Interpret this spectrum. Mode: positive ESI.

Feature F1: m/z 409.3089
55.0544 = 71 C4H7+; 57.0701 = 197 C4H9+; 69.0699 = 999 C5H9+
71.0491 = 74 C4H7O+; 81.0698 = 156 C6H9+; 83.0854 = 307 C6H11+
95.0854 = 155 C7H11+; 97.1012 = 52 C7H13+; 107.0854 = 83 C8H11+
109.1010 = 101 C8H13+; 121.1009 = 70 C9H13+; 123.1166 = 72 C9H15+
125.1323 = 85 C9H17+; 135.1166 = 66 C10H15+; 145.1011 = 57 C11H13+
147.1162 = 55 C11H15+; 154.0496 = 74; 159.1166 = 49 C12H15+
163.1478 = 61 C12H19+; 173.0958 = 130 C12H13O+; 191.1060 = 54 C12H15O2+
211.1135 = 74; 223.1122 = 54 C16H15O+; 225.1268 = 51 C16H17O+
239.1432 = 54 C17H19O+; 239.1786 = 53 C18H23+; 249.1630 = 58 C19H21+
257.1896 = 87 C18H25O+; 265.1583 = 73 C19H21O+; 267.1742 = 83 C19H23O+
283.1679 = 62 C19H23O2+; 284.1764 = 124 C19H24O2+•; 285.1842 = 129 C19H25O2+
381.3140 = 62 C27H41O+ loss of CO; 391.2990 = 82 C28H39O+ loss of H2O; 409.3091 = 945 C28H41O2+ precursor
Interpretation: The ion is C28H41O2+. Estimated probability 0.95. It comes off at 533 s.

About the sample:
Sample origin: Alternaria
Instrument: Q Exactive
This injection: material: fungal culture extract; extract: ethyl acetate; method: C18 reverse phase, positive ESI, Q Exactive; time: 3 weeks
Project: Chemical and Genetic Fungal Diversity
